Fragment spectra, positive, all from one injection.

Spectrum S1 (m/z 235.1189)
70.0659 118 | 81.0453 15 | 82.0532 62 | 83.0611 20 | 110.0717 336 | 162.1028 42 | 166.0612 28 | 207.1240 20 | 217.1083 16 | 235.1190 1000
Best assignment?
Neutral formula C11H14N4O2 ([M+H]+); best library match Cyclo(his-pro), SMILES C1CCN2C(=O)C(Cc3cnc[nH]3)NC(=O)C12. It comes off at 15 s.
Peaks: 70.0659 C4H8N+; 81.0453 C4H5N2+; 83.0611 C4H7N2+; 110.0717 C5H8N3+; 162.1028 C9H12N3+ (C2H3NO2 lost); 166.0612 C7H8N3O2+ (C4H7N lost); 207.1240 C10H15N4O+ (CO lost); 217.1083 C11H13N4O+ (H2O lost); 235.1190 precursor

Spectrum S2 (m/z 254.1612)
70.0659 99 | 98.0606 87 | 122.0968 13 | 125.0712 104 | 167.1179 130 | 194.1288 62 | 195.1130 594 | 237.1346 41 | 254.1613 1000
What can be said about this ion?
No confident match or formula. It comes off at 30 s.

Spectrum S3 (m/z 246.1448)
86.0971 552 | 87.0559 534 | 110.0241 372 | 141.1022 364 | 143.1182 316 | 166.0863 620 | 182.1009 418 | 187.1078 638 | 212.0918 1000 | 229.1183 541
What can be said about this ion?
C10H19N3O4, [M+H]+: Asparaginyl-Isoleucine or an isomer (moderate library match). NC(CC(N)=O)C(=O)NC(C(=O)O)C(C)CC. It comes off at 35 s.
Peaks: 86.0971 C5H12N+; 87.0559 C3H7N2O+; 110.0241 C5H4NO2+; 141.1022 C7H13N2O+; 143.1182 C7H15N2O+; 166.0863 C9H12NO2+ (CH8N2O2 lost); 187.1078 C8H15N2O3+ (C2H5NO lost); 229.1183 C10H17N2O4+ (NH3 lost)

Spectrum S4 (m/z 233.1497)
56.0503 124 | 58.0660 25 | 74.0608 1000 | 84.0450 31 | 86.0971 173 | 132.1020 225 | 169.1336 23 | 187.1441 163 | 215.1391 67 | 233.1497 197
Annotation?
Level 2: Threonylleucine | C10H20N2O4 | [M+H]+ | CC(C)CC(NC(=O)C(N)C(C)O)C(=O)O Isomers are not excluded. It comes off at 38 s.
Peaks: 56.0503 C3H6N+; 58.0660 C3H8N+; 74.0608 C3H8NO+; 84.0450 C4H6NO+; 86.0971 C5H12N+; 132.1020 C6H14NO2+; 169.1336 C9H17N2O+ (CH2O2 + H2O lost); 187.1441 C9H19N2O2+ (CH2O2 lost); 215.1391 C10H19N2O3+ (H2O lost); 233.1497 precursor

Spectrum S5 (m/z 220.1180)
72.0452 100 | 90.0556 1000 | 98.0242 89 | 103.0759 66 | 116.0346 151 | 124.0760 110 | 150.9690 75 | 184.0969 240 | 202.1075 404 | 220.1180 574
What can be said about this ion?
[M+H]+ of pantothenic acid (C9H17NO5); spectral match. CC(C)(CO)C(O)C(=O)NCCC(=O)O. It comes off at 39 s.
Peaks: 72.0452 C3H6NO+; 90.0556 C3H8NO2+; 98.0242 C4H4NO2+; 103.0759 C5H11O2+ from *C(O)C(C)(C)CO; 116.0346 C4H6NO3+ from *C(=O)NCCC(=O)O; 124.0760 C7H10NO+ (C2H8O4 lost); 184.0969 C9H14NO3+ (2 H2O lost); 202.1075 C9H16NO4+ (H2O lost); 220.1180 precursor

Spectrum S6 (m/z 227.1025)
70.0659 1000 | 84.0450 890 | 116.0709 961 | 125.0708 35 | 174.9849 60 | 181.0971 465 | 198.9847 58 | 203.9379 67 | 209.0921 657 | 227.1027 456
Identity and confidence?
[M+H]+, C10H14N2O4, O=C1CCC(C(=O)N2CCCC2C(=O)O)N1, PyroGlu-Pro [level 2]. It comes off at 40 s.
Peaks: 70.0659 C4H8N+ pyrrolinium (proline/pyrrolidine immonium); 84.0450 C4H6NO+ from *C1CCC(=O)N1; 116.0709 C5H10NO2+; 125.0708 C6H9N2O+; 181.0971 C9H13N2O2+ (CH2O2 lost); 209.0921 C10H13N2O3+ (H2O lost); 227.1027 precursor

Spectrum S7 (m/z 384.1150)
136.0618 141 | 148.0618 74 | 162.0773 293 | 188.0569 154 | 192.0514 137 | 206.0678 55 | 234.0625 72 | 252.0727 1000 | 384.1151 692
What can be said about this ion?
S-N6-succinyladenosine, C14H17N5O8, [M+H]+, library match (level 2). SMILES O=C(O)CC(Nc1ncnc2c1ncn2C1OC(CO)C(O)C1O)C(=O)O. It comes off at 51 s.
Peaks: 136.0618 C5H6N5+ protonated adenine; 148.0618 C6H6N5+; 188.0569 C8H6N5O+; 206.0678 C8H8N5O2+; 234.0625 C9H8N5O3+; 252.0727 C9H10N5O4+ from *n1cnc2c(NC(CC(=O)O)C(=O)O)ncnc21; 384.1151 precursor

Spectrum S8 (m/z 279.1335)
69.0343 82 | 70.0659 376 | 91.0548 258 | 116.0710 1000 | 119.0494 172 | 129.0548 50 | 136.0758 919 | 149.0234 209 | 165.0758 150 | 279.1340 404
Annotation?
[M+H]+ of tyrosyl-proline (C14H18N2O4); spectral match. NC(Cc1ccc(O)cc1)C(=O)N1CCCC1C(=O)O. It comes off at 54 s.
Peaks: 70.0659 C4H8N+ pyrrolinium (proline/pyrrolidine immonium); 91.0548 C7H7+ benzyl/tropylium; 116.0710 C5H10NO2+ from *N1CCCC1C(=O)O; 119.0494 C8H7O+; 136.0758 C8H10NO+ tyrosine immonium; 279.1340 precursor

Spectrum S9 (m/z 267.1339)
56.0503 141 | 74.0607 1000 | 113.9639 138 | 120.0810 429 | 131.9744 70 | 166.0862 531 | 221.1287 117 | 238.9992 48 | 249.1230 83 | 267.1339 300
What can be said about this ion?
C13H18N2O4, seen as [M+H]+. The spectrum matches H-Thr-Phe-OH, CC(O)C(N)C(=O)NC(Cc1ccccc1)C(=O)O (MSI level 2). It comes off at 64 s.
Peaks: 56.0503 C3H6N+; 74.0607 C3H8NO+; 120.0810 C8H10N+ phenylalanine immonium; 166.0862 C9H12NO2+ from *NC(Cc1ccccc1)C(=O)O; 221.1287 C12H17N2O2+ (CH2O2 lost); 249.1230 C13H17N2O3+ (H2O lost); 267.1339 precursor

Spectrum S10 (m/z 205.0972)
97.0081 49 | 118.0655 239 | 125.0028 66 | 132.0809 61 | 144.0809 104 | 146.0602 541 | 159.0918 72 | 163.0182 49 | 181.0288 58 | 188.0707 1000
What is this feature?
Tryptophan, C11H12N2O2, [M+H]+, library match (level 2). SMILES c1cccc2c(CC(N)C(=O)O)c[nH]c12 Could also be O=C(O)CNCc1c[nH]c2ccccc12. It comes off at 64 s.
Peaks: 118.0655 C8H8N+ (C3H5NO2 lost); 132.0809 C9H10N+ (C2H3NO2 lost); 144.0809 C10H10N+ (CH3NO2 lost); 146.0602 C9H8NO+ (C2H5NO lost); 159.0918 C10H11N2+ (CH2O2 lost); 188.0707 C11H10NO2+ (NH3 lost)

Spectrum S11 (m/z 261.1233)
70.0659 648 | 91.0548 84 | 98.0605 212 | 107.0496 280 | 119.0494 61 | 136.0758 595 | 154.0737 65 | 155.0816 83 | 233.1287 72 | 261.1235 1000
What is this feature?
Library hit: cyclo(tyrosyl-prolyl); C14H16N2O3; [M+H]+; C1CCN2C(=O)C(Cc3ccc(O)cc3)N=C(O)C12. It comes off at 90 s.
Peaks: 70.0659 C4H8N+ pyrrolinium (proline/pyrrolidine immonium); 98.0605 C5H8NO+; 107.0496 C7H7O+ hydroxybenzyl; 119.0494 C8H7O+; 136.0758 C8H10NO+ tyrosine immonium; 154.0737 C7H10N2O2+•; 155.0816 C7H11N2O2+ from *C1N=C(O)C2CCCN2C1=O; 233.1287 C13H17N2O2+ (CO lost); 261.1235 precursor

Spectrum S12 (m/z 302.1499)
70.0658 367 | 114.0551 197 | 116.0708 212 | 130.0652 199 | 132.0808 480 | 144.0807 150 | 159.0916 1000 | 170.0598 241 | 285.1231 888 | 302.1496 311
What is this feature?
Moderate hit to trp-pro, NC(Cc1c[nH]c2ccccc12)C(=O)N1CCCC1C(=O)O; C16H19N3O3 as [M+H]+. The formula is firmer than the structure. It comes off at 120 s.
Peaks: 132.0808 C9H10N+; 144.0807 C10H10N+; 159.0916 C10H11N2+; 170.0598 C11H8NO+; 285.1231 C16H17N2O3+ (NH3 lost); 302.1496 precursor

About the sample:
Organism or sample type: Cladosporium cladosporioides
Acquired on: Q Exactive Plus
Study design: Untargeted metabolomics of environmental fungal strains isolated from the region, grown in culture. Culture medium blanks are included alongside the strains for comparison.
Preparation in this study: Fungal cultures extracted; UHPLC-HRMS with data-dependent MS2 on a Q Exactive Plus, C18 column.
Method: UHPLC-HRMS ddMS2 C18 Q Exactive Plus
Title: environmental fungi dataset 01
Accession: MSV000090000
